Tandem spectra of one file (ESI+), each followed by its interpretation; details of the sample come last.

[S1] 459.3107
15-50%: 159.1170 [C12H15+] / 97.1014 [C7H13+] / 95.0856 [C7H11+] / 149.0961 [C10H13O+] / 81.0701 [C6H9+] / 395.2953 [C27H39O2+ (CH2O2 + H2O lost)] / 297.1850 [C20H25O2+] / 413.3050 [C27H41O3+ (CH2O2 lost)] / 442.3025 / 299.2002 [C20H27O2+] / 121.1013 [C9H13+] / 173.0963 [C12H13O+] / 275.1638 [C17H23O3+] / 145.1014 [C11H13+]
50-100%: 441.2994 [C28H41O4+ (H2O lost)] / 109.1014 [C8H13+] / 423.2873 / 107.0857 [C8H11+]
Call: The ion is C28H43O5+. Estimated probability 0.98. Retention 4.4 min.

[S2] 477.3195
15-50%: 109.1014 [C8H13+] / 97.1013 [C7H13+] / 459.3094 [C28H43O5+ (H2O lost)] / 395.2945 [C27H39O2+ (CH6O4 lost)] / 107.0856 [C8H11+] / 95.0856 [C7H11+] / 81.0701 [C6H9+] / 442.3020 / 157.1012 [C12H13+] / 149.0962 [C10H13O+] / 121.1013 [C9H13+] / 413.3058 [C27H41O3+ (CH2O2 + H2O lost)] / 145.1012 [C11H13+] / 119.0858 [C9H11+] / 424.2919 / 159.1173 [C12H15+]
50-100%: 441.2999 [C28H41O4+ (2 H2O lost)] / 423.2883 [C28H39O3+ (3 H2O lost)]
Call: The ion is C28H45O6+. Estimated probability 0.99. Retention 4.4 min.

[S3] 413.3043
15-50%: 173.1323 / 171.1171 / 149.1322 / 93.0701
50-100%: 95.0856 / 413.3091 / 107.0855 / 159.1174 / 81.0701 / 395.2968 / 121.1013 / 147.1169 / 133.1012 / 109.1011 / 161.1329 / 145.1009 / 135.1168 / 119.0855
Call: No confident match or formula. Retention 4.4 min.

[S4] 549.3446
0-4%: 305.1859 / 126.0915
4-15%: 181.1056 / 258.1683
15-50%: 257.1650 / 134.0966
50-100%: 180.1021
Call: Unknown. Retention 4.4 min.

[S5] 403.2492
4-15%: 135.1167 [C10H15+] / 173.1331 [C13H17+] / 119.0855 [C9H11+]
15-50%: 357.2428 [C23H33O3+ (CH2O2 lost)] / 340.2353 / 93.0700 [C7H9+] / 321.2206 [C23H29O+ (CH6O4 lost)] / 199.1484 [C15H19+] / 81.0700 [C6H9+] / 107.0858 [C8H11+] / 201.1632 [C15H21+] / 121.1012 [C9H13+] / 159.1169 [C12H15+] / 109.1013 [C8H13+] / 145.1013 [C11H13+]
50-100%: 339.2328 [C23H31O2+ (CH2O2 + H2O lost)] / 95.0856 [C7H11+] / 403.2490 [C24H35O5+ (precursor)]
Call: Likely formula C24H34O5 ([M+H]+, ion C24H35O5+). Estimated probability 0.72. Retention 4.4 min.

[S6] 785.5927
4-15%: 147.1169 [C11H15+] / 175.1483 [C13H19+] / 221.1539 [C14H21O2+] / 149.1326 [C11H17+] / 339.2686 [C24H35O+] / 215.1797 [C16H23+] / 95.0856 [C7H11+] / 121.1012 [C9H13+] / 189.1639 [C14H21+] / 275.2003 [C18H27O2+] / 107.0856 [C8H11+] / 247.1694 [C16H23O2+] / 201.1638 [C15H21+]
15-50%: 81.0701 [C6H9+] / 358.2826 / 161.1327 [C12H17+] / 135.1169 [C10H15+]
50-100%: 357.2793 [C24H37O2+]
Call: The ion is C48H81O8+. Likely class: Steroids and steroid derivatives. Estimated probability 1.00. Retention 4.4 min.
Ranked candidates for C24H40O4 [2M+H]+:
Hyodeoxycholic acid, CC(CCC(=O)O)C1CCC2C3CC(O)C4CC(O)CCC4(C)C3CCC12C: 0.30
ChenoDeoxyCholic acid, CC(CCC(=O)O)C1CCC2C3C(O)CC4CC(O)CCC4(C)C3CCC12C: 0.12
CC(CCC(=O)O)C1CCC2C3CCC4CC(O)CCC4(C)C3C(O)CC12C: 0.04
none of these: 0.54

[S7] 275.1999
4-15%: 257.1899 [C18H25O+ (H2O lost)] / 119.0856 [C9H11+] / 239.1795 [C18H23+ (2 H2O lost)] / 179.1068 [C11H15O2+ (C7H12 lost)] / 81.0701 [C6H9+] / 93.0700 [C7H9+] / 175.1482 [C13H19+] / 215.1798 [C16H23+ (C2H4O2 lost)] / 109.1012 [C8H13+] / 105.0699 [C8H9+]
15-50%: 133.1013 [C10H13+] / 135.1168 [C10H15+] / 95.0856 [C7H11+] / 147.1169 [C11H15+] / 161.1327 [C12H17+] / 107.0856 [C8H11+] / 121.1013 [C9H13+]
50-100%: 275.2003 [C18H27O2+ (precursor)]
Call: The ion is C18H27O2+. Estimated probability 1.00. Retention 4.5 min.

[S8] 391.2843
4-15%: 356.2670 / 357.2791 / 201.1639 [C15H21+] / 216.1831 / 81.0701
15-50%: 355.2636 [C24H35O2+ (2 H2O lost)] / 373.2741 [C24H37O3+ (H2O lost)] / 309.2572 [C23H33+ (CH6O4 lost)] / 328.2716 / 107.0856 [C8H11+] / 121.1013 [C9H13+] / 147.1169 [C11H15+] / 337.2525 [C24H33O+ (3 H2O lost)] / 161.1327 [C12H17+] / 95.0856 [C7H11+] / 374.2773
50-100%: 327.2682 [C23H35O+ (CH2O2 + H2O lost)] / 215.1798 [C16H23+]
Call: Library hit: 12-Ketolithocholic acid; C24H38O4; [M+H]+; CC(CCC(=O)O)C1CCC2C3CCC4CC(O)CCC4(C)C3CC(=O)C12C. Regioisomers cannot be ruled out by MS2. Class: Lipids and lipid-like molecules > Steroids and steroid derivatives. Retention 4.5 min.

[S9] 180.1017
0-4%: 136.1122 [C9H14N+ (CO2 lost)] / 56.9654 / 110.0965 [C7H12N+ (C3H2O2 lost)] / 121.1013 [C9H13+ (CHNO2 lost)] / 97.9914 / 134.0966 [C9H12N+ (CH2O2 lost)] / 139.0948 / 163.1121 / 116.0020 / 122.0922 / 163.0949
4-15%: 138.0915 [C8H12NO+ (C2H2O lost)] / 120.0809 [C8H10N+ (C2H4O2 lost)] / 121.0887 [C8H11N+•] / 162.0916 [C10H12NO+ (H2O lost)]
50-100%: 180.1022 [C10H14NO2+ (precursor)]
Call: The ion is C10H14NO2+. Estimated probability 0.99. Retention 4.5 min.

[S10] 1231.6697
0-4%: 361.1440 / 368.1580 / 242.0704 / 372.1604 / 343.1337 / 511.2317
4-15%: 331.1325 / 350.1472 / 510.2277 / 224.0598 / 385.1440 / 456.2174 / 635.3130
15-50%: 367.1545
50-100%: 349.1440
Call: Not annotated. Retention 4.5 min.

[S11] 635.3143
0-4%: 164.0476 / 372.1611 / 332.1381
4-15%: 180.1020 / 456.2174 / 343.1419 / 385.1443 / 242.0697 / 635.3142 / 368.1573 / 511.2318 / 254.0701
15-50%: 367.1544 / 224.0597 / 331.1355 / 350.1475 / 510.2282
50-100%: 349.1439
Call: Not annotated. Retention 4.5 min.

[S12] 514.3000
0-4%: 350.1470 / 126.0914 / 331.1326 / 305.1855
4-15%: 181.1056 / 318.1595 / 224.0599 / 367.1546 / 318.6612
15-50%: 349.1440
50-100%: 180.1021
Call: Not annotated. Retention 4.5 min.

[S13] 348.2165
0-4%: 81.0701 / 163.0751 / 149.0961 / 331.1907
4-15%: 239.1796 [C18H23+] / 189.0912 [C12H13O2+] / 204.1102 / 255.2108 [C19H27+ (CH3NO4 lost)] / 157.1015 [C12H13+] / 95.0857 [C7H11+] / 215.1071 [C14H15O2+] / 329.2475 / 143.0854 [C11H11+]
15-50%: 286.1880 / 109.1013 [C8H13+] / 348.2178 [C20H30NO4+ (precursor)]
50-100%: 285.1846 [C19H25O2+ (CH5NO2 lost)] / 203.1067 [C13H15O2+]
Call: Likely formula C20H26O4 ([M+NH4]+, ion C20H30NO4+). Likely class: Prenol lipids. Estimated probability 0.98. Retention 4.6 min.
Ranked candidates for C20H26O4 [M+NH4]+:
CC(C(=O)O)c1ccc2c(c1)CCC1C(C)(C(=O)O)CCCC21C: 0.36
none of these: 0.64

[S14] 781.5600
4-15%: 337.2524 [C24H33O+] / 392.2879 / 105.0699 [C8H9+] / 161.1326 [C12H17+] / 133.1012 [C10H13+] / 145.1013 [C11H13+] / 173.1326 [C13H17+] / 199.1481 [C15H19+] / 213.1640 [C16H21+] / 319.2419 [C24H31+] / 147.1168 [C11H15+] / 81.0701 [C6H9+]
15-50%: 159.1170 [C12H15+] / 374.2774 / 356.2669
50-100%: 373.2741 [C24H37O3+] / 355.2636 [C24H35O2+] / 391.2845 [C24H39O4+]
Call: The ion is C48H77O8+. Likely class: Steroids and steroid derivatives. Estimated probability 0.98. Retention 4.6 min.

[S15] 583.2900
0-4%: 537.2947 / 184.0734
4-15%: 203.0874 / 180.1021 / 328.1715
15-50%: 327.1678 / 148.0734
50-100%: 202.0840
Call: No confident match or formula. Retention 4.6 min.

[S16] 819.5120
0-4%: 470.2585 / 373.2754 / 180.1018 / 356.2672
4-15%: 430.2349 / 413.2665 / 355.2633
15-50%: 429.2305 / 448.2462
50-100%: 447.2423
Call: Unknown. Retention 4.6 min.

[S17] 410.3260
4-15%: 135.1169 [C10H15+] / 81.0702 [C6H9+] / 147.1169 [C11H15+] / 161.1328 [C12H17+] / 95.0857 [C7H11+] / 109.1013 [C8H13+] / 339.2690 [C24H35O+ (H9NO3 lost)] / 121.1013 [C9H13+] / 215.1798 [C16H23+] / 175.1484 [C13H19+] / 107.0857 [C8H11+] / 149.1328 [C11H17+] / 133.1013 [C10H13+] / 201.1639 [C15H21+] / 261.1850 / 243.2109
15-50%: 358.2829
50-100%: 357.2795 [C24H37O2+ (2 H2O + NH3 lost)]
Call: Neutral formula C24H40O4 ([M+NH4]+); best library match Deoxycholic acid, SMILES CC(CCC(=O)O)C1CCC2C3CCC4CC(O)CCC4(C)C3CC(O)C12C. Alternative with the same formula: ChenoDeoxyCholic acid (CC(CCC(=O)O)C1CCC2C3C(O)CC4CC(O)CCC4(C)C3CCC12C). (Lipids and lipid-like molecules > Steroids and steroid derivatives). Retention 4.7 min.

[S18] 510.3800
15-50%: 81.0701 [C6H9+] / 121.1013 [C9H13+] / 107.0856 [C8H11+] / 145.1014 [C11H13+] / 123.1168 [C9H15+] / 75.0267 / 147.1172 [C11H15+] / 440.3246 / 464.3180 / 179.0702 [C10H11O3+] / 165.0912 [C10H13O2+] / 119.0858 [C9H11+]
50-100%: 439.3214 [C29H43O3+ (H9NO3 lost)] / 149.0964 [C10H13O+] / 109.1013 [C8H13+] / 95.0857 [C7H11+] / 421.3115 [C29H41O2+ (H11NO4 lost)] / 457.3310 [C29H45O4+ (2 H2O + NH3 lost)]
Call: Likely formula C29H48O6 ([M+NH4]+, ion C29H52NO6+). Estimated probability 0.91. Retention 4.7 min.

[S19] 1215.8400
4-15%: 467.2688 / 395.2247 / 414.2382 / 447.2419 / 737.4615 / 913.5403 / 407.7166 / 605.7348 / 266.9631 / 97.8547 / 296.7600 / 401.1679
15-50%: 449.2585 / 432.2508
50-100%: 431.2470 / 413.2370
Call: Not annotated. Retention 4.7 min.

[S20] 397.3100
4-15%: 149.1328 [C11H17+] / 133.1012 [C10H13+] / 175.1480 [C13H19+] / 105.0699 [C8H9+]
15-50%: 357.2066 / 397.3098 [C27H41O2+ (precursor)] / 109.1014 [C8H13+] / 95.0857 [C7H11+] / 81.0702 [C6H9+] / 339.2686 [C24H35O+ (C3H6O lost)] / 147.1170 [C11H15+] / 161.1326 [C12H17+] / 135.1169 [C10H15+] / 159.1172 [C12H15+] / 121.1013 [C9H13+] / 107.0857 [C8H11+] / 215.1800 [C16H23+]
50-100%: 357.2791 [C24H37O2+ (C3H4 lost)]
Call: The ion is C27H41O2+. Likely class: Steroids and steroid derivatives. Estimated probability 1.00. Retention 4.7 min.
Ranked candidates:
3beta,7alpha-Dihydroxy-5-cholestenoate, CC(CCCC(C)C1CCC2C3C(O)C=C4CC(O)CCC4(C)C3CCC12C)C(=O)O as [M+H-2H2O]+: 0.22
CC(CCCC(C)C1CCC2C3C=CC4=CC(O)CCC4(C)C3CCC12C)C(=O)O as [M+H-H2O]+: 0.04
3beta,4beta-dihydroxycholest-5-en-26-oate, CC(CCCC(C)C1CCC2C3CC=C4C(O)C(O)CCC4(C)C3CCC12C)C(=O)O as [M+H-2H2O]+: 0.04
none of these: 0.70

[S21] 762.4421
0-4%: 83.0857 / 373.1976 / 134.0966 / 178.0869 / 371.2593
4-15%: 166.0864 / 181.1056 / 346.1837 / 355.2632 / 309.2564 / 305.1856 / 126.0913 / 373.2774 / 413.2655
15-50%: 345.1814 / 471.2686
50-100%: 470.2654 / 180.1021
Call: No annotation. Retention 4.7 min.

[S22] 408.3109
4-15%: 215.1797 [C16H23+] / 199.1481 [C15H19+] / 201.1638 [C15H21+] / 319.2421 / 147.1169 [C11H15+] / 338.2561 / 213.1639 [C16H21+] / 392.2879
15-50%: 145.1013 [C11H13+] / 310.2606 / 337.2525 [C24H33O+ (H9NO3 lost)] / 374.2775 / 356.2669 / 391.2847 [C24H39O4+ (NH3 lost)] / 149.1327 [C11H17+]
50-100%: 309.2572 [C23H33+ (CH9NO4 lost)] / 373.2742 [C24H37O3+ (H2O + NH3 lost)] / 355.2637 [C24H35O2+ (2 H2O + NH3 lost)]
Call: Tentative: 12-Ketolithocholic acid (C24H38O4, [M+NH4]+), C12CCC3C(CC(=O)C4(C)C(C(C)CCC(=O)O)CCC34)C1(C)CCC(O)C2, or a close isomer. Compound class: Steroids and steroid derivatives. Retention 4.7 min.

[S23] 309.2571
0-4%: 109.1013 [C8H13+] / 105.0700 [C8H9+] / 93.0700 [C7H9+]
4-15%: 201.1639 [C15H21+] / 215.1798 [C16H23+ (C7H10 lost)] / 199.1483 [C15H19+] / 213.1640 [C16H21+ (C7H12 lost)] / 147.1169 [C11H15+] / 227.1796 [C17H23+ (C6H10 lost)] / 107.0857 [C8H11+] / 159.1171 [C12H15+] / 146.1047 / 161.1327 [C12H17+] / 81.0701 [C6H9+] / 95.0856 [C7H11+]
15-50%: 145.1013 [C11H13+] / 149.1327 [C11H17+]
50-100%: 309.2572 [C23H33+ (precursor)]
Call: The ion is C23H33+. Possibly formed in the source. Estimated probability 0.97. Retention 4.8 min.

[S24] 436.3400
15-50%: 165.0914 [C10H13O2+] / 147.1167 [C11H15+] / 69.0703 [C5H9+] / 391.2860 [C24H39O4+ (C2H7N lost)] / 119.0856 [C9H11+] / 149.0959 [C10H13O+] / 159.1171 [C12H15+]
50-100%: 373.2744 [C24H37O3+ (C2H9NO lost)] / 309.2575 [C23H33+] / 355.2639 [C24H35O2+ (C2H11NO2 lost)] / 145.1013 [C11H13+] / 95.0857 [C7H11+] / 81.0700 [C6H9+] / 109.1012 [C8H13+] / 436.3410 [C26H46NO4+ (precursor)] / 107.0856 [C8H11+] / 93.0700 [C7H9+] / 121.1013 [C9H13+]
Call: The ion is C26H46NO4+. Likely class: Steroids and steroid derivatives. Estimated probability 0.99. Retention 4.8 min.

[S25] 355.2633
4-15%: 337.2523 [C24H33O+ (H2O lost)] / 199.1483 [C15H19+] / 147.1168 [C11H15+] / 213.1638 [C16H21+] / 107.0855 [C8H11+] / 215.1797 [C16H23+] / 159.1170 [C12H15+] / 245.1537 [C16H21O2+] / 81.0701 [C6H9+] / 146.1047 / 95.0856 [C7H11+] / 109.1013 [C8H13+] / 201.1639 [C15H21+]
15-50%: 310.2604 / 149.1326 [C11H17+]
50-100%: 309.2571 [C23H33+ (CH2O2 lost)] / 355.2635 [C24H35O2+ (precursor)] / 145.1013 [C11H13+]
Call: The ion is C24H35O2+. Likely class: Steroids and steroid derivatives. Possibly formed in the source. Estimated probability 1.00. Retention 4.8 min.

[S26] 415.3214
15-50%: 159.1171 [C12H15+] / 95.0856 [C7H11+] / 398.3142 / 161.1327 [C12H17+] / 81.0702 [C6H9+] / 147.1169 [C11H15+] / 109.1013 [C8H13+] / 145.1013 [C11H13+] / 121.1013 [C9H13+] / 173.1326 [C13H17+] / 415.3223 [C27H43O3+ (precursor)] / 107.0857 [C8H11+] / 135.1170 [C10H15+] / 255.2107 [C19H27+] / 119.0857 [C9H11+] / 97.1013 [C7H13+] / 133.1013 [C10H13+]
50-100%: 397.3107 [C27H41O2+ (H2O lost)]
Call: The ion is C27H43O3+. Likely class: Steroids and steroid derivatives. Estimated probability 1.00. Retention 4.8 min.

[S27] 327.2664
4-15%: 310.2614 / 107.0856 [C8H11+] / 95.0856 [C7H11+] / 81.0701 [C6H9+] / 121.1015 [C9H13+] / 227.1793 [C17H23+] / 93.0700 [C7H9+] / 159.1172 [C12H15+] / 216.1832 / 145.1013 [C11H13+]
15-50%: 215.1799 [C16H23+] / 161.1328 [C12H17+] / 147.1170 [C11H15+] / 201.1640 [C15H21+] / 149.1326 [C11H17+] / 98.9843
50-100%: 327.2684 [C23H35O+ (precursor)] / 309.2574 [C23H33+ (H2O lost)]
Call: The ion is C23H35O+. Likely class: Steroids and steroid derivatives. Estimated probability 1.00. Retention 4.8 min.
Ranked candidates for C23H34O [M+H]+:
C=C1C=CCC23CCC4C(CCC5CC(O)CCC54C)C2CCC13: 0.07
C#CC(C)C1CCC2C3CC=C4CC(O)CCC4(C)C3CCC12C: 0.06
CC1CC(O)CC2CCC3=C4CCC5CCCCC5C4=CCC3C12: 0.03
none of these: 0.84

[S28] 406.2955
0-4%: 199.1483 / 211.1485 / 148.1203
4-15%: 145.1014 [C11H13+] / 335.2374 [C24H31O+ (H9NO3 lost)] / 307.2420 [C23H31+ (CH9NO4 lost)] / 390.2729 / 165.1277 [C11H17O+] / 354.2516 / 161.1326 [C12H17+] / 213.1641 [C16H21+]
15-50%: 372.2621 / 147.1170 [C11H15+] / 389.2692 [C24H37O4+ (NH3 lost)] / 353.2480 [C24H33O2+ (2 H2O + NH3 lost)] / 326.2560
50-100%: 371.2586 [C24H35O3+ (H2O + NH3 lost)] / 325.2527 [C23H33O+ (CH7NO3 lost)]
Call: Likely formula C24H36O4 ([M+NH4]+, ion C24H40NO4+). Likely class: Steroids and steroid derivatives. Estimated probability 0.98. Retention 4.8 min.
Ranked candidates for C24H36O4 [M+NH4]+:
3,12-Diketocholanic acid, CC(CCC(=O)O)C1CCC2C3CCC4CC(=O)CCC4(C)C3CC(=O)C12C: 0.45
3,7-Diketocholanic acid, CC(CCC(=O)O)C1CCC2C3C(=O)CC4CC(=O)CCC4(C)C3CCC12C: 0.07
none of these: 0.48

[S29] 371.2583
4-15%: 199.1483 [C15H19+] / 165.1277 [C11H17O+] / 161.1327 [C12H17+] / 335.2368 [C24H31O+ (2 H2O lost)] / 148.1203 / 211.1482 [C16H19+] / 213.1640 [C16H21+] / 159.1171 [C12H15+] / 133.1014 [C10H13+] / 105.0700 [C8H9+] / 197.1327 [C15H17+]
15-50%: 145.1013 [C11H13+] / 371.2586 [C24H35O3+ (precursor)] / 326.2558 / 353.2480 [C24H33O2+ (H2O lost)] / 307.2416 [C23H31+ (CH2O2 + H2O lost)]
50-100%: 147.1170 [C11H15+] / 325.2527 [C23H33O+ (CH2O2 lost)]
Call: The ion is C24H35O3+. Likely class: Steroids and steroid derivatives. Possibly formed in the source. Estimated probability 1.00. Retention 4.8 min.

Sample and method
Source: Rattus norvegicus
Instrument: Q Exactive
Material: feces
Study: ONR RatStudy
Accession: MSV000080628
